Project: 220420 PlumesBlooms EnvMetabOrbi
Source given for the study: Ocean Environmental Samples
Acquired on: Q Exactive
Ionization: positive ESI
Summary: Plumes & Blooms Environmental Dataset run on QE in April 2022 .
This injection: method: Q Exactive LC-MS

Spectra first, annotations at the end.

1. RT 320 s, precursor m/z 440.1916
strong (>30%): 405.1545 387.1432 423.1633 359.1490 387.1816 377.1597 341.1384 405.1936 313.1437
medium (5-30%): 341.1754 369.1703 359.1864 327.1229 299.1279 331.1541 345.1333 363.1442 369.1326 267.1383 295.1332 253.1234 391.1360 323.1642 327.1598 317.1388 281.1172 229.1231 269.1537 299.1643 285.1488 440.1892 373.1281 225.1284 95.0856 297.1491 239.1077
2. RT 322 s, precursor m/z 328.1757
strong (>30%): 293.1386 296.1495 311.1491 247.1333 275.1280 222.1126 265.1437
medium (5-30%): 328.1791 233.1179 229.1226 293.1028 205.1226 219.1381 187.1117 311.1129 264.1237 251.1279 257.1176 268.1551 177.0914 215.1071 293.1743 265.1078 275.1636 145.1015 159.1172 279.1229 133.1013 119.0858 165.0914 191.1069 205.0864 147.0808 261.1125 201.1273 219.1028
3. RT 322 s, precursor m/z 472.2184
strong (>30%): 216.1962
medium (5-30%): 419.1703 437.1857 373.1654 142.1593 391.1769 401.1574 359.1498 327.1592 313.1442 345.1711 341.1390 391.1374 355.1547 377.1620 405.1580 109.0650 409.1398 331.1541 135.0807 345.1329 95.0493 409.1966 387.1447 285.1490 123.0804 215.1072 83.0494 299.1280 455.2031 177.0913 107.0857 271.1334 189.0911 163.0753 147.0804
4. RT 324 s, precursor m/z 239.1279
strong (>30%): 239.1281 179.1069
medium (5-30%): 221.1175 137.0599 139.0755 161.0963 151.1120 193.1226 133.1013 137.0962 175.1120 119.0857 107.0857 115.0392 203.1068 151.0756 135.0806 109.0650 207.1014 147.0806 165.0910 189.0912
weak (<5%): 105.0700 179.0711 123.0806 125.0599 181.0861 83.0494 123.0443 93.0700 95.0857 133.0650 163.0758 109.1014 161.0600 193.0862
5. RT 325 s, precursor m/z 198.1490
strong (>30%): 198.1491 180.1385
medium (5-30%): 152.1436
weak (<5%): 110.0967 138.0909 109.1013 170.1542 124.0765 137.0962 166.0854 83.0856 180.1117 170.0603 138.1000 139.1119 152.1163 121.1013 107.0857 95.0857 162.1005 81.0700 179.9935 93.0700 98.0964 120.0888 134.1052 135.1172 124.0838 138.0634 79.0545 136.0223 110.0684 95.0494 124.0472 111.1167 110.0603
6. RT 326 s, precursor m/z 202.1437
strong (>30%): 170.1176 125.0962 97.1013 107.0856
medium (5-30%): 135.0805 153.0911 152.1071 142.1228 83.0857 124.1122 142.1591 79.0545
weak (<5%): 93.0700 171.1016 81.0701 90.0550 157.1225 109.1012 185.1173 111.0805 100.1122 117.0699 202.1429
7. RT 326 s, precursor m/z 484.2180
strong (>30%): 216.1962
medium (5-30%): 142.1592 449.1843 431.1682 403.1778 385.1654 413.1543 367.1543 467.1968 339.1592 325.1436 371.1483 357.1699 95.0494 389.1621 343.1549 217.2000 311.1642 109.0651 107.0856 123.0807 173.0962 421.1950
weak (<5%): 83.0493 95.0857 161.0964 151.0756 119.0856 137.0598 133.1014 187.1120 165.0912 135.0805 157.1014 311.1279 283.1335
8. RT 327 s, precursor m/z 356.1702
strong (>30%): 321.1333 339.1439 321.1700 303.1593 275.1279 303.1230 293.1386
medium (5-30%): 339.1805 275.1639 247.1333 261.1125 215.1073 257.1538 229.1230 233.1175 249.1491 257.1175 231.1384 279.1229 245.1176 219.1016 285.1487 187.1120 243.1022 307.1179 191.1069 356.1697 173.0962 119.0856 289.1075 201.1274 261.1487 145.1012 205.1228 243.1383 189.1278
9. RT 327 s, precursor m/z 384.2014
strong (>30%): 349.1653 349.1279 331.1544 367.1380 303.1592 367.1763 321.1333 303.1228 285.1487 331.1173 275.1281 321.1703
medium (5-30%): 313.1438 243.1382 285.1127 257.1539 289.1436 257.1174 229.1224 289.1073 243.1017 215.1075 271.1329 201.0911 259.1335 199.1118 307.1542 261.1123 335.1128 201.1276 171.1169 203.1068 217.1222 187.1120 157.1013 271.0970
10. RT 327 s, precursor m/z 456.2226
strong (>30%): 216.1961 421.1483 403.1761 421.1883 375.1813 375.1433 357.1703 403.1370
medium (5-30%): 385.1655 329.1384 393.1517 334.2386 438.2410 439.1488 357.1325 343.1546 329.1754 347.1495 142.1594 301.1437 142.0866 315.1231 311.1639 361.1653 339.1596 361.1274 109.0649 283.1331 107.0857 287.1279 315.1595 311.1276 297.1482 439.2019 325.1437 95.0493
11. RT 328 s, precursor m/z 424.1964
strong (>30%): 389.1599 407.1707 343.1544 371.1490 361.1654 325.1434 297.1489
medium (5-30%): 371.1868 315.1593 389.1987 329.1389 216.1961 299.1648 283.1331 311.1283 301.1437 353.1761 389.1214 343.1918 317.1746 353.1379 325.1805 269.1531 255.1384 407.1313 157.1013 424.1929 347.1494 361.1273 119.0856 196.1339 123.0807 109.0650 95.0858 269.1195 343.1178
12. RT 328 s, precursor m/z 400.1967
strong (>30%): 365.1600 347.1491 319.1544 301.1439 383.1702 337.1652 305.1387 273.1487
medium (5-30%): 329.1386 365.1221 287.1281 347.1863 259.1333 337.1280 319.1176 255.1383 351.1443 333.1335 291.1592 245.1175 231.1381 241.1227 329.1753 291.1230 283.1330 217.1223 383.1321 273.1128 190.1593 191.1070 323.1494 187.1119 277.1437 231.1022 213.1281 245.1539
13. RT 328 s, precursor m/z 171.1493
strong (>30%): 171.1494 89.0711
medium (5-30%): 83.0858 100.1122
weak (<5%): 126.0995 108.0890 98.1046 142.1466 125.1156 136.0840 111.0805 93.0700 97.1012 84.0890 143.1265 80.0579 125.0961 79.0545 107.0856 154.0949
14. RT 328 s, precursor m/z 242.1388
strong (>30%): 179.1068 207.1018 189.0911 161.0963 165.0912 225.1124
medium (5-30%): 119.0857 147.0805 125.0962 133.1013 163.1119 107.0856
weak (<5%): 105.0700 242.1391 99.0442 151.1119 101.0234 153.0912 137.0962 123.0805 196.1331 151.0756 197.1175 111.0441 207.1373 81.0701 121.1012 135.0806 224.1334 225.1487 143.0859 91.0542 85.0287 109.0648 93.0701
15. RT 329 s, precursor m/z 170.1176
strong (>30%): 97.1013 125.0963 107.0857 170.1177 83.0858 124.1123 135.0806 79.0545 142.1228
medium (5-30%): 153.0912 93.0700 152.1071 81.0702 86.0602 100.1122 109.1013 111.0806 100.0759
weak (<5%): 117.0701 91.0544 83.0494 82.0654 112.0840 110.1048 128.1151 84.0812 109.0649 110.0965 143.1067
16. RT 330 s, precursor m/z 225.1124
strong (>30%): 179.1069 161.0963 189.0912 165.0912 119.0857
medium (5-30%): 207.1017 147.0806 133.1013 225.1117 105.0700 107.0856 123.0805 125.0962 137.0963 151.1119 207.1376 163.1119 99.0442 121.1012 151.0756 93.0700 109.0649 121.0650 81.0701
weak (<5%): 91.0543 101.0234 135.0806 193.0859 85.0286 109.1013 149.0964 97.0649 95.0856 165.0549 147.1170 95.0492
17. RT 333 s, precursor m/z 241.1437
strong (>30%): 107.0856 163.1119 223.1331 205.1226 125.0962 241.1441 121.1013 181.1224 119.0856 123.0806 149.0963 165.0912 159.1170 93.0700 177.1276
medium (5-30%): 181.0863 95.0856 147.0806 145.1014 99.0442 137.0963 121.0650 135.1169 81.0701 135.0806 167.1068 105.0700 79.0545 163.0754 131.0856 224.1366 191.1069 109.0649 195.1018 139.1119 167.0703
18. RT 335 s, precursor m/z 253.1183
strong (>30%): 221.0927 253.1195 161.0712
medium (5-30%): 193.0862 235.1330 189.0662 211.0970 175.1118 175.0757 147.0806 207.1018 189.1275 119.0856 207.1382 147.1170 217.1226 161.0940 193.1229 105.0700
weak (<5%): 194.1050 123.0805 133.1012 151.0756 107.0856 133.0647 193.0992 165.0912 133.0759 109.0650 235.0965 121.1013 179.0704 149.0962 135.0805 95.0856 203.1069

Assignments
1 (440.1916): Ion C21H30NO9+, likely [M+NH4]+ of C21H26O9; structure open.
Annotated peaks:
m/z 95.0856 C7H11+
m/z 225.1284 C16H17O+
m/z 229.1231 C15H17O2+
m/z 239.1077 C16H15O2+
m/z 267.1383 C18H19O2+
m/z 269.1537 C18H21O2+
m/z 281.1172 C18H17O3+
m/z 285.1488 C18H21O3+
m/z 295.1332 C19H19O3+
m/z 297.1491 C19H21O3+
m/z 299.1279 C18H19O4+
m/z 299.1643 C19H23O3+
m/z 313.1437 C19H21O4+
m/z 317.1388 C18H21O5+
m/z 327.1229 C19H19O5+
m/z 327.1598 C20H23O4+
m/z 331.1541 C19H23O5+
m/z 341.1384 C20H21O5+ (loss of CH9NO4)
m/z 345.1333 C19H21O6+ (loss of C2H9NO3)
m/z 359.1490 C20H23O6+ (loss of CH7NO3)
m/z 363.1442 C19H23O7+ (loss of C2H7NO2)
m/z 369.1326 C21H21O6+ (loss of H9NO3)
m/z 373.1281 C20H21O7+ (loss of CH9NO2)
m/z 377.1597 C20H25O7+ (loss of CH5NO2)
m/z 387.1432 C21H23O7+ (loss of 2 H2O + NH3)
m/z 405.1545 C21H25O8+ (loss of H2O + NH3)
m/z 440.1892 C21H30NO9+ (precursor)
2 (328.1757): The ion is C16H26NO6+. Estimated probability 1.00.
Annotated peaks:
m/z 119.0858 C9H11+
m/z 147.0808 C10H11O+
m/z 159.1172 C12H15+
m/z 165.0914 C10H13O2+
m/z 177.0914 C11H13O2+
m/z 187.1117 C13H15O+
m/z 191.1069 C12H15O2+
m/z 201.1273 C14H17O+
m/z 205.1226 C13H17O2+
m/z 215.1071 C14H15O2+
m/z 219.1028 C13H15O3+
m/z 219.1381 C14H19O2+
m/z 222.1126 C12H16NO3+
m/z 229.1226 C15H17O2+ (loss of CH9NO4)
m/z 233.1179 C14H17O3+ (loss of C2H9NO3)
m/z 247.1333 C15H19O3+ (loss of CH7NO3)
m/z 251.1279 C14H19O4+ (loss of C2H7NO2)
m/z 257.1176 C16H17O3+ (loss of H9NO3)
m/z 261.1125 C15H17O4+ (loss of CH9NO2)
m/z 264.1237 C14H18NO4+ (loss of C2H8O2)
m/z 265.1078 C14H17O5+ (loss of C2H9NO)
m/z 265.1437 C15H21O4+ (loss of CH5NO2)
m/z 268.1551 C14H22NO4+ (loss of C2H4O2)
m/z 275.1280 C16H19O4+ (loss of 2 H2O + NH3)
m/z 279.1229 C15H19O5+ (loss of CH7NO)
m/z 293.1386 C16H21O5+ (loss of H2O + NH3)
m/z 296.1495 C15H22NO5+ (loss of CH4O)
m/z 311.1491 C16H23O6+ (loss of NH3)
m/z 328.1791 C16H26NO6+ (precursor)
3 (472.2184): The ion is C22H34NO10+. Estimated probability 0.99.
Annotated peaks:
m/z 83.0494 C5H7O+
m/z 95.0493 C6H7O+
m/z 107.0857 C8H11+
m/z 109.0650 C7H9O+
m/z 123.0804 C8H11O+
m/z 135.0807 C9H11O+
m/z 147.0804 C10H11O+
m/z 163.0753 C10H11O2+
m/z 177.0913 C11H13O2+
m/z 189.0911 C12H13O2+
m/z 215.1072 C14H15O2+
m/z 216.1962 C12H26NO2+
m/z 313.1442 C19H21O4+
m/z 327.1592 C20H23O4+
m/z 331.1541 C19H23O5+
m/z 341.1390 C20H21O5+
m/z 345.1329 C19H21O6+
m/z 355.1547 C21H23O5+
m/z 359.1498 C20H23O6+
m/z 373.1654 C21H25O6+ (loss of CH9NO4)
m/z 387.1447 C21H23O7+ (loss of CH11NO3)
m/z 419.1703 C22H27O8+ (loss of 2 H2O + NH3)
4 (239.1279): Ion C13H19O4+, likely [M+H]+ of C13H18O4; structure open. Estimated probability 0.93.
Annotated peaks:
m/z 83.0494 C5H7O+
m/z 93.0700 C7H9+
m/z 95.0857 C7H11+
m/z 105.0700 C8H9+
m/z 107.0857 C8H11+
m/z 109.0650 C7H9O+
m/z 109.1014 C8H13+
m/z 115.0392 C5H7O3+
m/z 119.0857 C9H11+
m/z 123.0443 C7H7O2+
m/z 123.0806 C8H11O+
m/z 125.0599 C7H9O2+
m/z 133.0650 C9H9O+
m/z 135.0806 C9H11O+
m/z 137.0599 C8H9O2+
m/z 137.0962 C9H13O+
m/z 139.0755 C8H11O2+
m/z 147.0806 C10H11O+ (loss of C3H8O3)
m/z 151.0756 C9H11O2+ (loss of C4H8O2)
m/z 151.1120 C10H15O+ (loss of C3H4O3)
m/z 161.0600 C10H9O2+ (loss of C3H10O2)
m/z 161.0963 C11H13O+ (loss of C2H6O3)
m/z 163.0758 C10H11O2+ (loss of C3H8O2)
m/z 165.0910 C10H13O2+ (loss of C3H6O2)
m/z 175.1120 C12H15O+ (loss of CH2O2 + H2O)
m/z 179.0711 C10H11O3+ (loss of C3H8O)
m/z 179.1069 C11H15O2+ (loss of C2H4O2)
m/z 181.0861 C10H13O3+ (loss of C3H6O)
m/z 189.0912 C12H13O2+ (loss of CH6O2)
m/z 193.0862 C11H13O3+ (loss of C2H6O)
m/z 193.1226 C12H17O2+ (loss of CH2O2)
m/z 203.1068 C13H15O2+ (loss of 2 H2O)
m/z 207.1014 C12H15O3+ (loss of CH4O)
m/z 221.1175 C13H17O3+ (loss of H2O)
m/z 239.1281 C13H19O4+ (precursor)
5 (198.1490): The ion is C11H20NO2+.
Annotated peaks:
m/z 109.1013 C8H13+ (loss of C3H7NO2)
m/z 110.0967 C7H12N+ (loss of C4H8O2)
m/z 124.0765 C7H10NO+ (loss of C4H10O)
m/z 138.0909 C8H12NO+ (loss of C3H8O)
m/z 152.1436 C10H18N+ (loss of CH2O2)
m/z 170.1542 C10H20NO+ (loss of CO)
m/z 180.1385 C11H18NO+ (loss of H2O)
m/z 198.1491 C11H20NO2+ (precursor)
6 (202.1437): The ion is C10H20NO3+. Likely class: Fatty Acyls.
Annotated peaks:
m/z 79.0545 C6H7+
m/z 83.0857 C6H11+
m/z 93.0700 C7H9+
m/z 97.1013 C7H13+
m/z 107.0856 C8H11+ (loss of C2H9NO3)
m/z 124.1122 C8H14N+ (loss of C2H6O3)
m/z 125.0962 C8H13O+ (loss of C2H7NO2)
m/z 135.0805 C9H11O+ (loss of CH9NO2)
m/z 142.1228 C8H16NO+ (loss of C2H4O2)
m/z 152.1071 C9H14NO+ (loss of CH6O2)
m/z 153.0911 C9H13O2+ (loss of CH7NO)
m/z 170.1176 C9H16NO2+ (loss of CH4O)
m/z 202.1429 C10H20NO3+ (precursor)
7 (484.2180): The ion is C23H34NO10+.
Annotated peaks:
m/z 83.0493 C5H7O+
m/z 95.0494 C6H7O+
m/z 95.0857 C7H11+
m/z 107.0856 C8H11+
m/z 109.0651 C7H9O+
m/z 119.0856 C9H11+
m/z 123.0807 C8H11O+
m/z 135.0805 C9H11O+
m/z 137.0598 C8H9O2+
m/z 151.0756 C9H11O2+
m/z 157.1014 C12H13+
m/z 161.0964 C11H13O+
m/z 165.0912 C10H13O2+
m/z 173.0962 C12H13O+
m/z 187.1120 C13H15O+
m/z 216.1962 C12H26NO2+
m/z 311.1642 C20H23O3+
m/z 325.1436 C20H21O4+
m/z 339.1592 C21H23O4+
m/z 343.1549 C20H23O5+
m/z 357.1699 C21H25O5+
m/z 367.1543 C22H23O5+
m/z 371.1483 C21H23O6+
m/z 385.1654 C22H25O6+ (loss of CH9NO4)
8 (356.1702): Ion C17H26NO7+, likely [M+NH4]+ of C17H22O7; structure open. Estimated probability 0.98.
Annotated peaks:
m/z 119.0856 C9H11+
m/z 173.0962 C12H13O+
m/z 187.1120 C13H15O+
m/z 189.1278 C13H17O+
m/z 191.1069 C12H15O2+
m/z 201.1274 C14H17O+
m/z 205.1228 C13H17O2+
m/z 215.1073 C14H15O2+
m/z 219.1016 C13H15O3+
m/z 229.1230 C15H17O2+
m/z 231.1384 C15H19O2+
m/z 233.1175 C14H17O3+
m/z 243.1022 C15H15O3+
m/z 243.1383 C16H19O2+
m/z 245.1176 C15H17O3+
m/z 247.1333 C15H19O3+
m/z 249.1491 C15H21O3+
m/z 257.1175 C16H17O3+ (loss of CH9NO4)
m/z 261.1125 C15H17O4+ (loss of C2H9NO3)
m/z 261.1487 C16H21O3+ (loss of CH5NO4)
m/z 275.1279 C16H19O4+ (loss of CH7NO3)
m/z 279.1229 C15H19O5+ (loss of C2H7NO2)
m/z 289.1075 C16H17O5+ (loss of CH9NO2)
m/z 293.1386 C16H21O5+ (loss of CH5NO2)
m/z 303.1230 C17H19O5+ (loss of 2 H2O + NH3)
m/z 307.1179 C16H19O6+ (loss of CH7NO)
m/z 321.1333 C17H21O6+ (loss of H2O + NH3)
m/z 339.1439 C17H23O7+ (loss of NH3)
m/z 356.1697 C17H26NO7+ (precursor)
9 (384.2014): Ion C19H30NO7+, likely [M+NH4]+ of C19H26O7; structure open. Estimated probability 0.98.
Annotated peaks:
m/z 157.1013 C12H13+
m/z 171.1169 C13H15+
m/z 187.1120 C13H15O+
m/z 199.1118 C14H15O+
m/z 201.0911 C13H13O2+
m/z 201.1276 C14H17O+
m/z 203.1068 C13H15O2+
m/z 217.1222 C14H17O2+
m/z 243.1382 C16H19O2+
m/z 257.1174 C16H17O3+
m/z 257.1539 C17H21O2+
m/z 259.1335 C16H19O3+
m/z 271.0970 C16H15O4+
m/z 271.1329 C17H19O3+
m/z 275.1281 C16H19O4+
m/z 285.1127 C17H17O4+ (loss of C2H13NO3)
m/z 285.1487 C18H21O3+ (loss of CH9NO4)
m/z 289.1073 C16H17O5+ (loss of C3H13NO2)
m/z 289.1436 C17H21O4+ (loss of C2H9NO3)
m/z 303.1228 C17H19O5+ (loss of C2H11NO2)
m/z 303.1592 C18H23O4+ (loss of CH7NO3)
m/z 307.1542 C17H23O5+ (loss of C2H7NO2)
m/z 313.1438 C19H21O4+ (loss of H9NO3)
m/z 321.1333 C17H21O6+ (loss of C2H9NO)
m/z 321.1703 C18H25O5+ (loss of CH5NO2)
m/z 331.1544 C19H23O5+ (loss of 2 H2O + NH3)
m/z 349.1653 C19H25O6+ (loss of H2O + NH3)
m/z 367.1763 C19H27O7+ (loss of NH3)
10 (456.2226): The ion is C22H34NO9+.
Annotated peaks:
m/z 95.0493 C6H7O+
m/z 107.0857 C8H11+
m/z 109.0649 C7H9O+
m/z 216.1961 C12H26NO2+
m/z 297.1482 C19H21O3+
m/z 311.1276 C19H19O4+
m/z 311.1639 C20H23O3+
m/z 315.1595 C19H23O4+
m/z 325.1437 C20H21O4+
m/z 329.1384 C19H21O5+
m/z 329.1754 C20H25O4+
m/z 334.2386 C20H32NO3+
m/z 339.1596 C21H23O4+
m/z 343.1546 C20H23O5+
m/z 347.1495 C19H23O6+
m/z 357.1703 C21H25O5+ (loss of CH9NO4)
m/z 361.1653 C20H25O6+ (loss of C2H9NO3)
m/z 375.1433 C20H23O7+ (loss of C2H11NO2)
m/z 375.1813 C21H27O6+ (loss of CH7NO3)
m/z 385.1655 C22H25O6+ (loss of H9NO3)
m/z 403.1761 C22H27O7+ (loss of 2 H2O + NH3)
11 (424.1964): Ion C21H30NO8+, likely [M+NH4]+ of C21H26O8; structure open.
Annotated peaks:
m/z 95.0858 C7H11+
m/z 109.0650 C7H9O+
m/z 119.0856 C9H11+
m/z 123.0807 C8H11O+
m/z 157.1013 C12H13+
m/z 196.1339 C11H18NO2+
m/z 255.1384 C17H19O2+
m/z 269.1531 C18H21O2+
m/z 283.1331 C18H19O3+
m/z 297.1489 C19H21O3+
m/z 299.1648 C19H23O3+
m/z 301.1437 C18H21O4+
m/z 311.1283 C19H19O4+
m/z 315.1593 C19H23O4+
m/z 317.1746 C19H25O4+
m/z 325.1434 C20H21O4+ (loss of CH9NO4)
m/z 329.1389 C19H21O5+ (loss of C2H9NO3)
m/z 343.1178 C19H19O6+ (loss of C2H11NO2)
m/z 343.1544 C20H23O5+ (loss of CH7NO3)
m/z 347.1494 C19H23O6+ (loss of C2H7NO2)
m/z 353.1379 C21H21O5+ (loss of H9NO3)
m/z 361.1654 C20H25O6+ (loss of CH5NO2)
m/z 371.1490 C21H23O6+ (loss of 2 H2O + NH3)
m/z 389.1599 C21H25O7+ (loss of H2O + NH3)
m/z 407.1707 C21H27O8+ (loss of NH3)
m/z 424.1929 C21H30NO8+ (precursor)
12 (400.1967): Ion C19H30NO8+, likely [M+NH4]+ of C19H26O8; structure open.
Annotated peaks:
m/z 187.1119 C13H15O+
m/z 190.1593 C13H20N+
m/z 191.1070 C12H15O2+
m/z 213.1281 C15H17O+
m/z 217.1223 C14H17O2+
m/z 231.1381 C15H19O2+
m/z 241.1227 C16H17O2+
m/z 245.1539 C16H21O2+
m/z 255.1383 C17H19O2+
m/z 259.1333 C16H19O3+
m/z 273.1128 C16H17O4+
m/z 273.1487 C17H21O3+
m/z 277.1437 C16H21O4+
m/z 283.1330 C18H19O3+
m/z 287.1281 C17H19O4+
m/z 291.1230 C16H19O5+
m/z 291.1592 C17H23O4+
m/z 301.1439 C18H21O4+ (loss of CH9NO4)
m/z 305.1387 C17H21O5+ (loss of C2H9NO3)
m/z 319.1176 C17H19O6+ (loss of C2H11NO2)
m/z 319.1544 C18H23O5+ (loss of CH7NO3)
m/z 323.1494 C17H23O6+ (loss of C2H7NO2)
m/z 329.1386 C19H21O5+ (loss of H9NO3)
m/z 333.1335 C18H21O6+ (loss of CH9NO2)
m/z 337.1280 C17H21O7+ (loss of C2H9NO)
m/z 337.1652 C18H25O6+ (loss of CH5NO2)
m/z 347.1491 C19H23O6+ (loss of 2 H2O + NH3)
m/z 351.1443 C18H23O7+ (loss of CH7NO)
m/z 365.1600 C19H25O7+ (loss of H2O + NH3)
m/z 383.1702 C19H27O8+ (loss of NH3)
13 (171.1493): Ion C9H19N2O+, likely [M+H]+ of C9H18N2O; structure open. Estimated probability 0.90.
Annotated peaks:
m/z 83.0858 C6H11+ (loss of C3H8N2O)
m/z 89.0711 C3H9N2O+ (loss of C6H10)
m/z 100.1122 C6H14N+ (loss of C3H5NO)
m/z 171.1494 C9H19N2O+ (precursor)
Possible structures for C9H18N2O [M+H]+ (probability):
2-amino-N-cyclohexylpropanamide, CC(N)C(=O)NC1CCCCC1 (0.08)
2-(methylamino)-N-(1-methylcyclopentyl)acetamide, CNCC(=O)NC1(C)CCCC1 (0.04)
1-Cyclohexyl-3-ethylurea, CCNC(=O)NC1CCCCC1 (0.04)
other (0.84)
14 (242.1388): The ion is C12H20NO4+. Estimated probability 1.00.
Annotated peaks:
m/z 105.0700 C8H9+
m/z 107.0856 C8H11+
m/z 119.0857 C9H11+
m/z 125.0962 C8H13O+
m/z 147.0805 C10H11O+ (loss of C2H9NO3)
m/z 161.0963 C11H13O+ (loss of CH7NO3)
m/z 163.1119 C11H15O+ (loss of CH5NO3)
m/z 165.0912 C10H13O2+ (loss of C2H7NO2)
m/z 179.1068 C11H15O2+ (loss of CH5NO2)
m/z 189.0911 C12H13O2+ (loss of 2 H2O + NH3)
m/z 207.1018 C12H15O3+ (loss of H2O + NH3)
m/z 225.1124 C12H17O4+ (loss of NH3)
m/z 242.1391 C12H20NO4+ (precursor)
15 (170.1176): The ion is C9H16NO2+. Possibly formed in the source.
Annotated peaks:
m/z 79.0545 C6H7+ (loss of C3H9NO2)
m/z 81.0702 C6H9+ (loss of C3H7NO2)
m/z 83.0858 C6H11+ (loss of C3H5NO2)
m/z 86.0602 C4H8NO+ (loss of C5H8O)
m/z 93.0700 C7H9+ (loss of C2H7NO2)
m/z 97.1013 C7H13+ (loss of C2H3NO2)
m/z 100.0759 C5H10NO+ (loss of C4H6O)
m/z 100.1122 C6H14N+ (loss of C3H2O2)
m/z 107.0857 C8H11+ (loss of CH5NO2)
m/z 109.1013 C8H13+ (loss of CH3NO2)
m/z 111.0806 C7H11O+ (loss of C2H5NO)
m/z 117.0701 C9H9+ (loss of 2 H2O + NH3)
m/z 124.1123 C8H14N+ (loss of CH2O2)
m/z 125.0963 C8H13O+ (loss of CH3NO)
m/z 135.0806 C9H11O+ (loss of H2O + NH3)
m/z 142.1228 C8H16NO+ (loss of CO)
m/z 152.1071 C9H14NO+ (loss of H2O)
m/z 153.0912 C9H13O2+ (loss of NH3)
m/z 170.1177 C9H16NO2+ (precursor)
16 (225.1124): The ion is C12H17O4+.
Annotated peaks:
m/z 81.0701 C6H9+
m/z 85.0286 C4H5O2+
m/z 91.0543 C7H7+
m/z 93.0700 C7H9+
m/z 95.0856 C7H11+
m/z 97.0649 C6H9O+
m/z 99.0442 C5H7O2+
m/z 101.0234 C4H5O3+
m/z 105.0700 C8H9+
m/z 107.0856 C8H11+
m/z 109.0649 C7H9O+
m/z 109.1013 C8H13+
m/z 119.0857 C9H11+
m/z 121.0650 C8H9O+
m/z 123.0805 C8H11O+
m/z 125.0962 C8H13O+
m/z 135.0806 C9H11O+ (loss of C3H6O3)
m/z 137.0963 C9H13O+ (loss of C3H4O3)
m/z 147.0806 C10H11O+ (loss of C2H6O3)
m/z 149.0964 C10H13O+ (loss of C2H4O3)
m/z 151.0756 C9H11O2+ (loss of C3H6O2)
m/z 151.1119 C10H15O+ (loss of C2H2O3)
m/z 161.0963 C11H13O+ (loss of CH2O2 + H2O)
m/z 163.1119 C11H15O+ (loss of CH2O3)
m/z 165.0912 C10H13O2+ (loss of C2H4O2)
m/z 179.1069 C11H15O2+ (loss of CH2O2)
m/z 189.0912 C12H13O2+ (loss of 2 H2O)
m/z 193.0859 C11H13O3+ (loss of CH4O)
m/z 207.1017 C12H15O3+ (loss of H2O)
m/z 225.1117 C12H17O4+ (precursor)
17 (241.1437): The ion is C13H21O4+.
Annotated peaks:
m/z 79.0545 C6H7+
m/z 81.0701 C6H9+
m/z 93.0700 C7H9+
m/z 95.0856 C7H11+
m/z 99.0442 C5H7O2+
m/z 105.0700 C8H9+
m/z 107.0856 C8H11+
m/z 109.0649 C7H9O+
m/z 119.0856 C9H11+
m/z 121.0650 C8H9O+
m/z 123.0806 C8H11O+
m/z 125.0962 C8H13O+
m/z 131.0856 C10H11+
m/z 135.0806 C9H11O+
m/z 135.1169 C10H15+
m/z 137.0963 C9H13O+
m/z 139.1119 C9H15O+
m/z 147.0806 C10H11O+ (loss of C3H10O3)
m/z 149.0963 C10H13O+ (loss of C3H8O3)
m/z 159.1170 C12H15+ (loss of CH6O4)
m/z 163.0754 C10H11O2+ (loss of C3H10O2)
m/z 163.1119 C11H15O+ (loss of C2H6O3)
m/z 165.0912 C10H13O2+ (loss of C3H8O2)
m/z 167.0703 C9H11O3+ (loss of C4H10O)
m/z 167.1068 C10H15O2+ (loss of C3H6O2)
m/z 177.1276 C12H17O+ (loss of CH2O2 + H2O)
m/z 181.0863 C10H13O3+ (loss of C3H8O)
m/z 181.1224 C11H17O2+ (loss of C2H4O2)
m/z 191.1069 C12H15O2+ (loss of CH6O2)
m/z 195.1018 C11H15O3+ (loss of C2H6O)
m/z 205.1226 C13H17O2+ (loss of 2 H2O)
m/z 223.1331 C13H19O3+ (loss of H2O)
m/z 241.1441 C13H21O4+ (precursor)
18 (253.1183): Ion C12H17N2O4+, likely [M+H]+ of C12H16N2O4; structure open. Estimated probability 0.96.
Annotated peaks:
m/z 105.0700 C8H9+
m/z 107.0856 C8H11+
m/z 109.0650 C7H9O+
m/z 119.0856 C9H11+
m/z 123.0805 C8H11O+
m/z 133.0647 C9H9O+
m/z 133.0759 C8H9N2+
m/z 147.0806 C10H11O+
m/z 147.1170 C11H15+
m/z 151.0756 C9H11O2+
m/z 161.0712 C9H9N2O+ (loss of C3H8O3)
m/z 165.0912 C10H13O2+ (loss of C2H4N2O2)
m/z 175.0757 C11H11O2+ (loss of CH6N2O2)
m/z 189.0662 C10H9N2O2+ (loss of C2H8O2)
m/z 193.0862 C11H13O3+ (loss of CH4N2O)
m/z 211.0970 C11H15O4+ (loss of CH2N2)
m/z 221.0927 C11H13N2O3+ (loss of CH4O)
m/z 253.1195 C12H17N2O4+ (precursor)
